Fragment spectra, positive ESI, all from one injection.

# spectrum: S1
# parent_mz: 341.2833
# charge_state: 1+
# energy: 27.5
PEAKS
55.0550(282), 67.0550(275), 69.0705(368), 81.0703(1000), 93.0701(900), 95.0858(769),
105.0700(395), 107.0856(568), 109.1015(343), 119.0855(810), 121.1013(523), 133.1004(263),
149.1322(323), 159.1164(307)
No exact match. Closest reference: Protopanaxadiol, CC(C)=CCCC(C)(O)C1CCC2(C)C1C(O)CC1C3(C)CCC(O)C(C)(C)C3CCC12C ([M+H-2H2O]+ 425.3778), shifted by -84.0939 (-C6H12). (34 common, 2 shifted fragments) Ion formula C24H37O+. The scaffold is a hypothesis.
Peak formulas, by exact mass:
- m/z 55.0550 C4H7+
- m/z 67.0550 C5H7+
- m/z 69.0705 C5H9+
- m/z 81.0703 C6H9+
- m/z 93.0701 C7H9+
- m/z 95.0858 C7H11+
- m/z 105.0700 C8H9+
- m/z 107.0856 C8H11+
- m/z 109.1015 C8H13+
- m/z 119.0855 C9H11+
- m/z 121.1013 C9H13+
- m/z 133.1004 C10H13+
- m/z 149.1322 C11H17+
- m/z 159.1164 C12H15+

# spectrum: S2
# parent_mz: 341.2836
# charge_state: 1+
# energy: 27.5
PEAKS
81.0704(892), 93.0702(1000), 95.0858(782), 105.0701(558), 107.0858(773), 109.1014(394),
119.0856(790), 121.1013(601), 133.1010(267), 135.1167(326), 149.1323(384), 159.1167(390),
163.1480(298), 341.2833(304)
The ion is C24H37O+.
Peak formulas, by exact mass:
- m/z 81.0704 C6H9+
- m/z 93.0702 C7H9+
- m/z 95.0858 C7H11+
- m/z 105.0701 C8H9+
- m/z 107.0858 C8H11+
- m/z 109.1014 C8H13+
- m/z 119.0856 C9H11+
- m/z 121.1013 C9H13+
- m/z 133.1010 C10H13+
- m/z 135.1167 C10H15+
- m/z 149.1323 C11H17+
- m/z 159.1167 C12H15+
- m/z 163.1480 C12H19+
- m/z 341.2833 C24H37O+ precursor

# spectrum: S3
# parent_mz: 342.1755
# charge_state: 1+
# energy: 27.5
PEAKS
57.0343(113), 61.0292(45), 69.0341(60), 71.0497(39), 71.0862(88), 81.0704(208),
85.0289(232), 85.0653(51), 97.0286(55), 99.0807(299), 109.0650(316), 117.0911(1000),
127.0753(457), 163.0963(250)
C13H28NO9+; most likely C13H24O9 as [M+NH4]+. No structure assigned. Likely class: Fatty Acyls.
Peak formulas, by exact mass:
- m/z 57.0343 C3H5O+
- m/z 61.0292 C2H5O2+
- m/z 69.0341 C4H5O+
- m/z 71.0862 C5H11+
- m/z 81.0704 C6H9+
- m/z 85.0289 C4H5O2+
- m/z 85.0653 C5H9O+
- m/z 97.0286 C5H5O2+
- m/z 99.0807 C6H11O+
- m/z 109.0650 C7H9O+
- m/z 117.0911 C6H13O2+
- m/z 127.0753 C7H11O2+
- m/z 163.0963 C7H15O4+

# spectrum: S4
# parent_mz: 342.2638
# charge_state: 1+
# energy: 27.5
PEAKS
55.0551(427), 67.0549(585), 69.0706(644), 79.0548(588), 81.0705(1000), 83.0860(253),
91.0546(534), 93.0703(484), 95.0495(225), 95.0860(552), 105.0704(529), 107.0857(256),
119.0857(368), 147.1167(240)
C19H36NO4+; most likely C19H32O4 as [M+NH4]+. No structure assigned.
Peak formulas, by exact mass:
- m/z 55.0551 C4H7+
- m/z 67.0549 C5H7+
- m/z 69.0706 C5H9+
- m/z 79.0548 C6H7+
- m/z 81.0705 C6H9+
- m/z 83.0860 C6H11+
- m/z 91.0546 C7H7+
- m/z 93.0703 C7H9+
- m/z 95.0495 C6H7O+
- m/z 95.0860 C7H11+
- m/z 105.0704 C8H9+
- m/z 107.0857 C8H11+
- m/z 119.0857 C9H11+
- m/z 147.1167 C11H15+

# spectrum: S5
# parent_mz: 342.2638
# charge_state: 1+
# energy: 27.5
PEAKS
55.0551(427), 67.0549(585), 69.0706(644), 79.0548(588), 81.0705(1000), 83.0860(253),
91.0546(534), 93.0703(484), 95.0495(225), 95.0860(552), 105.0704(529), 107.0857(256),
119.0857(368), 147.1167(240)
C19H36NO4+; most likely C19H32O4 as [M+NH4]+. No structure assigned.
Peak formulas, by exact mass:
- m/z 55.0551 C4H7+
- m/z 67.0549 C5H7+
- m/z 69.0706 C5H9+
- m/z 79.0548 C6H7+
- m/z 81.0705 C6H9+
- m/z 83.0860 C6H11+
- m/z 91.0546 C7H7+
- m/z 93.0703 C7H9+
- m/z 95.0495 C6H7O+
- m/z 95.0860 C7H11+
- m/z 105.0704 C8H9+
- m/z 107.0857 C8H11+
- m/z 119.0857 C9H11+
- m/z 147.1167 C11H15+

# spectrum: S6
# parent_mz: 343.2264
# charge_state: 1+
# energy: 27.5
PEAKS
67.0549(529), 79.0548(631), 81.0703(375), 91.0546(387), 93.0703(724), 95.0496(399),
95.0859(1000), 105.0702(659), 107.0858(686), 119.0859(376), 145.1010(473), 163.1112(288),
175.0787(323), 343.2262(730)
The ion is C22H31O3+.
Peak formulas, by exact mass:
- m/z 67.0549 C5H7+
- m/z 79.0548 C6H7+
- m/z 81.0703 C6H9+
- m/z 91.0546 C7H7+
- m/z 93.0703 C7H9+
- m/z 95.0496 C6H7O+
- m/z 95.0859 C7H11+
- m/z 105.0702 C8H9+
- m/z 107.0858 C8H11+
- m/z 119.0859 C9H11+
- m/z 145.1010 C11H13+
- m/z 163.1112 C11H15O+
- m/z 343.2262 C22H31O3+ precursor

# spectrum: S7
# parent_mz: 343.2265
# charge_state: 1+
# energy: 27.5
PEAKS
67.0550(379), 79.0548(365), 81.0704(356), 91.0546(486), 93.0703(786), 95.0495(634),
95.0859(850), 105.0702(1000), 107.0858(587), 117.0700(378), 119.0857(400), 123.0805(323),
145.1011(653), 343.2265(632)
The ion is C22H31O3+.
Peak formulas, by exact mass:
- m/z 67.0550 C5H7+
- m/z 79.0548 C6H7+
- m/z 81.0704 C6H9+
- m/z 91.0546 C7H7+
- m/z 93.0703 C7H9+
- m/z 95.0495 C6H7O+
- m/z 95.0859 C7H11+
- m/z 105.0702 C8H9+
- m/z 107.0858 C8H11+
- m/z 117.0700 C9H9+
- m/z 119.0857 C9H11+
- m/z 123.0805 C8H11O+
- m/z 145.1011 C11H13+
- m/z 343.2265 C22H31O3+ precursor

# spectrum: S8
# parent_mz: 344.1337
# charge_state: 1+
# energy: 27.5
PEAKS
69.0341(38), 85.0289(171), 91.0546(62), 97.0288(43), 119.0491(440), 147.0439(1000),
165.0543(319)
C15H22NO8+; most likely C15H18O8 as [M+NH4]+. No structure assigned. Likely class: Organooxygen compounds.
Peak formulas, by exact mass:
- m/z 85.0289 C4H5O2+
- m/z 91.0546 C7H7+
- m/z 97.0288 C5H5O2+
- m/z 119.0491 C8H7O+
- m/z 147.0439 C9H7O2+
- m/z 165.0543 C9H9O3+

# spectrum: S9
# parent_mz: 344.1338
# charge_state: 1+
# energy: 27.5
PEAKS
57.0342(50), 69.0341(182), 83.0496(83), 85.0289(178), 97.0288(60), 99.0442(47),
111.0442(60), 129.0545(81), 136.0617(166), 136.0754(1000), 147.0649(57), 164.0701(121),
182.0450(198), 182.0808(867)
The ion is C15H22NO8+.
Chance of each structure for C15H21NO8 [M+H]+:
- beta-Glucopyranosyl-O-tyrosine, NC(Cc1ccc(OC2OC(CO)C(O)C(O)C2O)cc1)C(=O)O: 0.24
- not listed: 0.76
Peak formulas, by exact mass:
- m/z 57.0342 C3H5O+
- m/z 69.0341 C4H5O+
- m/z 83.0496 C5H7O+
- m/z 85.0289 C4H5O2+
- m/z 97.0288 C5H5O2+
- m/z 99.0442 C5H7O2+
- m/z 111.0442 C6H7O2+
- m/z 129.0545 C6H9O3+
- m/z 136.0754 C8H10NO+
- m/z 147.0649 C6H11O4+
- m/z 164.0701 C9H10NO2+
- m/z 182.0450 C8H8NO4+
- m/z 182.0808 C9H12NO3+

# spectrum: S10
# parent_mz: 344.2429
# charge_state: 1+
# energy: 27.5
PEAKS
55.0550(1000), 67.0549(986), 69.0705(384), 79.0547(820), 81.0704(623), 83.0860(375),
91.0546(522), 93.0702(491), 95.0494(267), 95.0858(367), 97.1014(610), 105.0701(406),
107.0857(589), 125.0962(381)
C18H34NO5+; most likely C18H30O5 as [M+NH4]+. No structure assigned.
Peak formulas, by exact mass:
- m/z 55.0550 C4H7+
- m/z 67.0549 C5H7+
- m/z 69.0705 C5H9+
- m/z 79.0547 C6H7+
- m/z 81.0704 C6H9+
- m/z 83.0860 C6H11+
- m/z 91.0546 C7H7+
- m/z 93.0702 C7H9+
- m/z 95.0494 C6H7O+
- m/z 95.0858 C7H11+
- m/z 97.1014 C7H13+
- m/z 105.0701 C8H9+
- m/z 107.0857 C8H11+
- m/z 125.0962 C8H13O+

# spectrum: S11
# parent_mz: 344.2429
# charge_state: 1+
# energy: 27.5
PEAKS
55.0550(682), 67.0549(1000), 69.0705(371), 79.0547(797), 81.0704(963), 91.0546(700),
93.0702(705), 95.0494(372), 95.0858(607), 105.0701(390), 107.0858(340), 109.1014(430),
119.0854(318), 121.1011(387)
C18H34NO5+; most likely C18H30O5 as [M+NH4]+. No structure assigned.
Peak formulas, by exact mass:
- m/z 55.0550 C4H7+
- m/z 67.0549 C5H7+
- m/z 69.0705 C5H9+
- m/z 79.0547 C6H7+
- m/z 81.0704 C6H9+
- m/z 91.0546 C7H7+
- m/z 93.0702 C7H9+
- m/z 95.0494 C6H7O+
- m/z 95.0858 C7H11+
- m/z 105.0701 C8H9+
- m/z 107.0858 C8H11+
- m/z 109.1014 C8H13+
- m/z 119.0854 C9H11+
- m/z 121.1011 C9H13+

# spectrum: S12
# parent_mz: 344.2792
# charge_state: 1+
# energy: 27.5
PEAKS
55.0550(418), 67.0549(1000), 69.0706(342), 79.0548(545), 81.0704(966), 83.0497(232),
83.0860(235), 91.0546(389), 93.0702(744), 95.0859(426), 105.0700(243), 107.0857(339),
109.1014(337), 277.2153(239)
C19H38NO4+; most likely C19H34O4 as [M+NH4]+. No structure assigned. Likely class: Fatty Acyls.
Peak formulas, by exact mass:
- m/z 55.0550 C4H7+
- m/z 67.0549 C5H7+
- m/z 69.0706 C5H9+
- m/z 79.0548 C6H7+
- m/z 81.0704 C6H9+
- m/z 83.0497 C5H7O+
- m/z 83.0860 C6H11+
- m/z 91.0546 C7H7+
- m/z 93.0702 C7H9+
- m/z 95.0859 C7H11+
- m/z 105.0700 C8H9+
- m/z 107.0857 C8H11+
- m/z 109.1014 C8H13+

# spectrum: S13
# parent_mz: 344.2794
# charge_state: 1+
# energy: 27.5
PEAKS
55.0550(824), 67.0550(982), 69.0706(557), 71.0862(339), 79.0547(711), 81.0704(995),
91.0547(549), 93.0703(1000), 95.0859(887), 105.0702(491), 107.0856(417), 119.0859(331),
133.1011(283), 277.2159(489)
C19H38NO4+; most likely C19H34O4 as [M+NH4]+. No structure assigned. Likely class: Fatty Acyls.
Peak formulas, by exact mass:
- m/z 55.0550 C4H7+
- m/z 67.0550 C5H7+
- m/z 69.0706 C5H9+
- m/z 71.0862 C5H11+
- m/z 79.0547 C6H7+
- m/z 81.0704 C6H9+
- m/z 91.0547 C7H7+
- m/z 93.0703 C7H9+
- m/z 95.0859 C7H11+
- m/z 105.0702 C8H9+
- m/z 107.0856 C8H11+
- m/z 119.0859 C9H11+
- m/z 133.1011 C10H13+
- m/z 277.2159 C18H29O2+ (loss of CH9NO2)

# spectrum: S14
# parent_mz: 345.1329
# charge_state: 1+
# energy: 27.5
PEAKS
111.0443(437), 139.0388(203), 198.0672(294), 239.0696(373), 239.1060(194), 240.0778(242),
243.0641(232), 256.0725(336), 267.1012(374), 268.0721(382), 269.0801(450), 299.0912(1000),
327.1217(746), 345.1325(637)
C19H21O6+; most likely C19H20O6 as [M+H]+. No structure assigned. Likely class: 2-arylbenzofuran flavonoids.
Peak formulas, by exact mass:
- m/z 111.0443 C6H7O2+
- m/z 139.0388 C7H7O3+
- m/z 198.0672 C13H10O2+•
- m/z 239.0696 C15H11O3+
- m/z 239.1060 C16H15O2+
- m/z 240.0778 C15H12O3+•
- m/z 256.0725 C15H12O4+•
- m/z 267.1012 C17H15O3+ (loss of C2H6O3)
- m/z 269.0801 C16H13O4+ (loss of C3H8O2)
- m/z 299.0912 C17H15O5+ (loss of C2H6O)
- m/z 345.1325 C19H21O6+ precursor

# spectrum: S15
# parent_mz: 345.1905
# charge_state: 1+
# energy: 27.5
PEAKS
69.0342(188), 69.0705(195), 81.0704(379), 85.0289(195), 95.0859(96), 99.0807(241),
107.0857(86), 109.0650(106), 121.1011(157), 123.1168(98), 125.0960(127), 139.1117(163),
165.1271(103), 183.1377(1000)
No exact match. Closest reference: Megastigm-5-en-4-one 9-glucoside, CC1=C(CCC(C)OC2OC(CO)C(O)C(O)C2O)C(C)(C)CCC1=O ([M+H]+ 373.2221), shifted by -28.0313 (-C2H4). (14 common, 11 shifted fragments) Formula C17H28O7, [M+H]+. Treat the relationship as a lead only.
Peak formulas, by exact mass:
- m/z 69.0342 C4H5O+
- m/z 69.0705 C5H9+
- m/z 81.0704 C6H9+
- m/z 85.0289 C4H5O2+
- m/z 95.0859 C7H11+
- m/z 107.0857 C8H11+
- m/z 109.0650 C7H9O+
- m/z 121.1011 C9H13+
- m/z 123.1168 C9H15+
- m/z 165.1271 C11H17O+
- m/z 183.1377 C11H19O2+

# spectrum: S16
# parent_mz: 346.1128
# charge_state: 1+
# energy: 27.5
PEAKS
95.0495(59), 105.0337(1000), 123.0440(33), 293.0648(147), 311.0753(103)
C14H20NO9+; most likely C14H16O9 as [M+NH4]+. No structure assigned.
Peak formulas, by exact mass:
- m/z 95.0495 C6H7O+
- m/z 105.0337 C7H5O+
- m/z 293.0648 C14H13O7+ (loss of 2 H2O + NH3)

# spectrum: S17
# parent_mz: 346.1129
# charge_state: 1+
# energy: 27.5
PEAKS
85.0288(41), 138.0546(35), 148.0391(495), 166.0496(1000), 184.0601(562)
The ion is C14H20NO9+.
Peak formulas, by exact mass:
- m/z 85.0288 C4H5O2+
- m/z 148.0391 C8H6NO2+
- m/z 166.0496 C8H8NO3+
- m/z 184.0601 C8H10NO4+

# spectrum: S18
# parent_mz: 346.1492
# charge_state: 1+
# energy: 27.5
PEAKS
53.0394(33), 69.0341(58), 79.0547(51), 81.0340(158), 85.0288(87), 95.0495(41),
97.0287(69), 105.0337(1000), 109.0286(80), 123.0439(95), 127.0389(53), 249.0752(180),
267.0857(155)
C15H24NO8+; most likely C15H20O8 as [M+NH4]+. No structure assigned. Likely class: Organooxygen compounds.
Chance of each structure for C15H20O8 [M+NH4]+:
- O=C(OCC1OC(OCCO)C(O)C(O)C1O)c1ccccc1 (in silico): 0.24
- not listed: 0.76
Peak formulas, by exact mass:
- m/z 69.0341 C4H5O+
- m/z 79.0547 C6H7+
- m/z 81.0340 C5H5O+
- m/z 85.0288 C4H5O2+
- m/z 95.0495 C6H7O+
- m/z 97.0287 C5H5O2+
- m/z 105.0337 C7H5O+
- m/z 109.0286 C6H5O2+
- m/z 123.0439 C7H7O2+
- m/z 127.0389 C6H7O3+
- m/z 249.0752 C13H13O5+ (loss of C2H11NO3)
- m/z 267.0857 C13H15O6+ (loss of C2H9NO2)

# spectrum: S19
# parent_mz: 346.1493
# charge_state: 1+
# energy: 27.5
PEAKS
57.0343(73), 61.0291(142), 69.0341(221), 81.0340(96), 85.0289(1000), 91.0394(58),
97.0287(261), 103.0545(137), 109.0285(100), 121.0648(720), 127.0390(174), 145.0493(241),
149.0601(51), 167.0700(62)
C15H24NO8+; most likely C15H20O8 as [M+NH4]+. No structure assigned.
Chance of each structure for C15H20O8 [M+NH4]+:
- 3-phenyllactyl-glucose, O=C(OC1OC(CO)C(O)C(O)C1O)C(O)Cc1ccccc1: 0.14
- O=C(O)C(Cc1ccccc1)OC1OC(CO)C(O)C(O)C1O (in silico): 0.06
- O=C(O)C(COC1OC(CO)C(O)C(O)C1O)c1ccccc1: 0.03
- not listed: 0.77
Peak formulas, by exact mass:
- m/z 57.0343 C3H5O+
- m/z 61.0291 C2H5O2+
- m/z 69.0341 C4H5O+
- m/z 81.0340 C5H5O+
- m/z 85.0289 C4H5O2+
- m/z 91.0394 C3H7O3+
- m/z 97.0287 C5H5O2+
- m/z 103.0545 C8H7+
- m/z 109.0285 C6H5O2+
- m/z 121.0648 C8H9O+
- m/z 127.0390 C6H7O3+
- m/z 145.0493 C6H9O4+
- m/z 149.0601 C9H9O2+
- m/z 167.0700 C9H11O3+

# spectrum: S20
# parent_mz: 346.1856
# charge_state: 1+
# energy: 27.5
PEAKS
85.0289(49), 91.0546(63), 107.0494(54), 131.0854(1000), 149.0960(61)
C16H28NO7+; most likely C16H24O7 as [M+NH4]+. No structure assigned.
Chance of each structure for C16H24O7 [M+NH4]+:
- CC(C)(O)c1ccc(COC2OC(CO)C(O)C(O)C2O)cc1: 0.06
- CC(O)CC(OC1OC(CO)C(O)C(O)C1O)c1ccccc1 (in silico): 0.05
- CC(CC(O)c1ccccc1)OC1OC(CO)C(O)C(O)C1O (in silico): 0.03
- not listed: 0.86
Peak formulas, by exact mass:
- m/z 85.0289 C4H5O2+
- m/z 91.0546 C7H7+
- m/z 107.0494 C7H7O+
- m/z 131.0854 C10H11+
- m/z 149.0960 C10H13O+

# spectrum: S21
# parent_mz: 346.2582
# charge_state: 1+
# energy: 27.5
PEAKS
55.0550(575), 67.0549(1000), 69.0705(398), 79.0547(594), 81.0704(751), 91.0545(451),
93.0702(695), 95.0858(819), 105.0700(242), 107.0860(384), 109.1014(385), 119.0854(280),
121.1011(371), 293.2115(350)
C18H36NO5+; most likely C18H32O5 as [M+NH4]+. No structure assigned.
Peak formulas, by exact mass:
- m/z 55.0550 C4H7+
- m/z 67.0549 C5H7+
- m/z 69.0705 C5H9+
- m/z 79.0547 C6H7+
- m/z 81.0704 C6H9+
- m/z 91.0545 C7H7+
- m/z 93.0702 C7H9+
- m/z 95.0858 C7H11+
- m/z 105.0700 C8H9+
- m/z 107.0860 C8H11+
- m/z 109.1014 C8H13+
- m/z 119.0854 C9H11+
- m/z 121.1011 C9H13+
- m/z 293.2115 C18H29O3+ (loss of 2 H2O + NH3)

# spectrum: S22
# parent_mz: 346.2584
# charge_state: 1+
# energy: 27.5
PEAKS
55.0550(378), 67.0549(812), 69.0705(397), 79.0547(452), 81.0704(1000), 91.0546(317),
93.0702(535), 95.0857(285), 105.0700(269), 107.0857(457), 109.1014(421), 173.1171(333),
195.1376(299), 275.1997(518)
C18H36NO5+; most likely C18H32O5 as [M+NH4]+. No structure assigned. Likely class: Fatty Acyls.
Peak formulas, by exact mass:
- m/z 55.0550 C4H7+
- m/z 67.0549 C5H7+
- m/z 69.0705 C5H9+
- m/z 79.0547 C6H7+
- m/z 81.0704 C6H9+
- m/z 91.0546 C7H7+
- m/z 93.0702 C7H9+
- m/z 95.0857 C7H11+
- m/z 105.0700 C8H9+
- m/z 107.0857 C8H11+
- m/z 109.1014 C8H13+
- m/z 173.1171 C9H17O3+

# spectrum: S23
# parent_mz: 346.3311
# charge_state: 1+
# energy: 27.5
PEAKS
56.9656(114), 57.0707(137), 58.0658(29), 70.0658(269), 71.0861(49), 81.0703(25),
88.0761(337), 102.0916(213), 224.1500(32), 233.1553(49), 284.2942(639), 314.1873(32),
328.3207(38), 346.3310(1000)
The ion is C20H44NO3+.
Peak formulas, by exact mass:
- m/z 57.0707 C4H9+
- m/z 58.0658 C3H8N+
- m/z 70.0658 C4H8N+
- m/z 71.0861 C5H11+
- m/z 88.0761 C4H10NO+
- m/z 102.0916 C5H12NO+
- m/z 284.2942 C18H38NO+ (loss of C2H6O2)
- m/z 328.3207 C20H42NO2+ (loss of H2O)
- m/z 346.3310 C20H44NO3+ precursor

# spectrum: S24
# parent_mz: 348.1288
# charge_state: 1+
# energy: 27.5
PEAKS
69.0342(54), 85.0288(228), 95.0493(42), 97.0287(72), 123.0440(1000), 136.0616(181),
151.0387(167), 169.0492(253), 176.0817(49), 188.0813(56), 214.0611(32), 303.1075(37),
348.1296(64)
C14H22NO9+; most likely C14H18O9 as [M+NH4]+. No structure assigned. Likely class: Organooxygen compounds.
Chance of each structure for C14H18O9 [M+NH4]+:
- O=C(O)Cc1ccc(O)cc1OC1OC(CO)C(O)C(O)C1O: 0.44
- Phenylacetic acid + 2O, O-Hex, O=C(O)Cc1cc(O)ccc1OC1OC(CO)C(O)C(O)C1O: 0.17
- O=C(O)Cc1ccc(O)c(OC2OC(CO)C(O)C(O)C2O)c1: 0.05
- not listed: 0.34
Peak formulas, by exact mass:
- m/z 69.0342 C4H5O+
- m/z 85.0288 C4H5O2+
- m/z 95.0493 C6H7O+
- m/z 97.0287 C5H5O2+
- m/z 123.0440 C7H7O2+
- m/z 151.0387 C8H7O3+
- m/z 169.0492 C8H9O4+
- m/z 348.1296 C14H22NO9+ precursor

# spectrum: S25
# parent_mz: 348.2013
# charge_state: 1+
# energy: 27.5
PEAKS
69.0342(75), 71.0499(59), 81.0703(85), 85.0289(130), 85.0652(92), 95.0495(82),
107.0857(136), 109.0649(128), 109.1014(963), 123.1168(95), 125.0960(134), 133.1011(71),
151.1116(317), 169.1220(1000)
C16H30NO7+; most likely C16H26O7 as [M+NH4]+. No structure assigned.
Peak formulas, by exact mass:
- m/z 69.0342 C4H5O+
- m/z 71.0499 C4H7O+
- m/z 81.0703 C6H9+
- m/z 85.0289 C4H5O2+
- m/z 85.0652 C5H9O+
- m/z 95.0495 C6H7O+
- m/z 107.0857 C8H11+
- m/z 109.0649 C7H9O+
- m/z 109.1014 C8H13+
- m/z 123.1168 C9H15+
- m/z 125.0960 C8H13O+
- m/z 133.1011 C10H13+
- m/z 151.1116 C10H15O+
- m/z 169.1220 C10H17O2+

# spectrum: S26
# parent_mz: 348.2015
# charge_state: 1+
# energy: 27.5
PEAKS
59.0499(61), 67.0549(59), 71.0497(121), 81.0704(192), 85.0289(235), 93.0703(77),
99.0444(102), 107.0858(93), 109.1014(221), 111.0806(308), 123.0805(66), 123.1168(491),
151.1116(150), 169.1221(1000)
C16H30NO7+; most likely C16H26O7 as [M+NH4]+. No structure assigned.
Peak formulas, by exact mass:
- m/z 59.0499 C3H7O+
- m/z 67.0549 C5H7+
- m/z 71.0497 C4H7O+
- m/z 81.0704 C6H9+
- m/z 85.0289 C4H5O2+
- m/z 93.0703 C7H9+
- m/z 99.0444 C5H7O2+
- m/z 107.0858 C8H11+
- m/z 109.1014 C8H13+
- m/z 111.0806 C7H11O+
- m/z 123.0805 C8H11O+
- m/z 123.1168 C9H15+
- m/z 151.1116 C10H15O+
- m/z 169.1221 C10H17O2+

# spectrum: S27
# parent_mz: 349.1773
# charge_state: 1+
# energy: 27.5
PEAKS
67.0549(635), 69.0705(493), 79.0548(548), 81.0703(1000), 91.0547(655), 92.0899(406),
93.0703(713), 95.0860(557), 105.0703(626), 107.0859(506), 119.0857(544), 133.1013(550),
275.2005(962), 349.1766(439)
C18H30KO4+; most likely C18H30O4 as [M+K]+. No structure assigned.
Peak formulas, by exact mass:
- m/z 67.0549 C5H7+
- m/z 69.0705 C5H9+
- m/z 79.0548 C6H7+
- m/z 81.0703 C6H9+
- m/z 91.0547 C7H7+
- m/z 93.0703 C7H9+
- m/z 95.0860 C7H11+
- m/z 105.0703 C8H9+
- m/z 107.0859 C8H11+
- m/z 119.0857 C9H11+
- m/z 133.1013 C10H13+
- m/z 275.2005 C18H27O2+ (loss of H3KO2)
- m/z 349.1766 C18H30KO4+ precursor

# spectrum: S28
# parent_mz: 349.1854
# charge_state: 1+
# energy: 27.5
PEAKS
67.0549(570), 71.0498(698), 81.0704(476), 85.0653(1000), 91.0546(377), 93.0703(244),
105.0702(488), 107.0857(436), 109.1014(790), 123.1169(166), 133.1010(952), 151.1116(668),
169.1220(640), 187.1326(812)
The ion is C16H29O8+.
Peak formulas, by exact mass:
- m/z 67.0549 C5H7+
- m/z 71.0498 C4H7O+
- m/z 81.0704 C6H9+
- m/z 85.0653 C5H9O+
- m/z 91.0546 C7H7+
- m/z 93.0703 C7H9+
- m/z 105.0702 C8H9+
- m/z 107.0857 C8H11+
- m/z 109.1014 C8H13+
- m/z 123.1169 C9H15+
- m/z 133.1010 C10H13+
- m/z 151.1116 C10H15O+
- m/z 169.1220 C10H17O2+
- m/z 187.1326 C10H19O3+

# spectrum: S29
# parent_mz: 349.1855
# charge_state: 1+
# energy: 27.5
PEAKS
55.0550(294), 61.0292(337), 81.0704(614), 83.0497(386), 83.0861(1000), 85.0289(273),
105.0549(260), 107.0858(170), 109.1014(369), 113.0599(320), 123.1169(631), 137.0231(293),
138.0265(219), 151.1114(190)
The ion is C16H29O8+.
Peak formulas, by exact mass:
- m/z 55.0550 C4H7+
- m/z 61.0292 C2H5O2+
- m/z 81.0704 C6H9+
- m/z 83.0497 C5H7O+
- m/z 83.0861 C6H11+
- m/z 85.0289 C4H5O2+
- m/z 105.0549 C4H9O3+
- m/z 107.0858 C8H11+
- m/z 109.1014 C8H13+
- m/z 113.0599 C6H9O2+
- m/z 123.1169 C9H15+
- m/z 137.0231 C7H5O3+
- m/z 151.1114 C10H15O+

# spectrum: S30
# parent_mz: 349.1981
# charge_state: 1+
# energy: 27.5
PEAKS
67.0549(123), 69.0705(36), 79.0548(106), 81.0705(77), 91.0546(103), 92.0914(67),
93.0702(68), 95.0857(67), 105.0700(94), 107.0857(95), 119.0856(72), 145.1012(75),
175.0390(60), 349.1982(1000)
C18H30NaO5+; most likely C18H30O5 as [M+Na]+. No structure assigned.
Peak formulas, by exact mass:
- m/z 67.0549 C5H7+
- m/z 69.0705 C5H9+
- m/z 79.0548 C6H7+
- m/z 81.0705 C6H9+
- m/z 91.0546 C7H7+
- m/z 93.0702 C7H9+
- m/z 95.0857 C7H11+
- m/z 105.0700 C8H9+
- m/z 107.0857 C8H11+
- m/z 119.0856 C9H11+
- m/z 145.1012 C11H13+
- m/z 349.1982 C18H30NaO5+ precursor

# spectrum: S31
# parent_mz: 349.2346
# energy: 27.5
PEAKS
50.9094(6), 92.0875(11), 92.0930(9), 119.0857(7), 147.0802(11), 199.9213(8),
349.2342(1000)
Unknown.

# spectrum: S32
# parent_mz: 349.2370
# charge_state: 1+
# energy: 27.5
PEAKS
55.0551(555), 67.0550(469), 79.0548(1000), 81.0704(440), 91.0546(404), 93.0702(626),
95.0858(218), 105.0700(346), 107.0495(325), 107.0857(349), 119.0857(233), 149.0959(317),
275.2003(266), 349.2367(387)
The ion is C21H33O4+.
Chance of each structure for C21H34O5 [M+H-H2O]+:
- CCC=CCC1C(=O)C=CC1CCCCCCCC(=O)OCC(O)CO: 0.38
- not listed: 0.62
Peak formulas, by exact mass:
- m/z 55.0551 C4H7+
- m/z 67.0550 C5H7+
- m/z 79.0548 C6H7+
- m/z 81.0704 C6H9+
- m/z 91.0546 C7H7+
- m/z 93.0702 C7H9+
- m/z 95.0858 C7H11+
- m/z 105.0700 C8H9+
- m/z 107.0495 C7H7O+
- m/z 107.0857 C8H11+
- m/z 119.0857 C9H11+
- m/z 149.0959 C10H13O+
- m/z 275.2003 C18H27O2+ (loss of C3H6O2)
- m/z 349.2367 C21H33O4+ precursor

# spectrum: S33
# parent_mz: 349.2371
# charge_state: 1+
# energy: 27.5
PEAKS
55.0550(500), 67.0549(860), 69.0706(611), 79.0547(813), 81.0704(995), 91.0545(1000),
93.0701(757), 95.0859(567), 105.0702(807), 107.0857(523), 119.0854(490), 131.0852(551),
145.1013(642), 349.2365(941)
The ion is C21H33O4+.
Chance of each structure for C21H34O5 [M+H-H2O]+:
- CCC=CCC1C(=O)C=CC1CCCCCCCC(=O)OCC(O)CO: 0.38
- not listed: 0.62
Peak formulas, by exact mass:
- m/z 55.0550 C4H7+
- m/z 67.0549 C5H7+
- m/z 69.0706 C5H9+
- m/z 79.0547 C6H7+
- m/z 81.0704 C6H9+
- m/z 91.0545 C7H7+
- m/z 93.0701 C7H9+
- m/z 95.0859 C7H11+
- m/z 105.0702 C8H9+
- m/z 107.0857 C8H11+
- m/z 119.0854 C9H11+
- m/z 131.0852 C10H11+
- m/z 145.1013 C11H13+
- m/z 349.2365 C21H33O4+ precursor

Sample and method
Source given for the study: Prunus persica
Instrument: Q Exactive
Title: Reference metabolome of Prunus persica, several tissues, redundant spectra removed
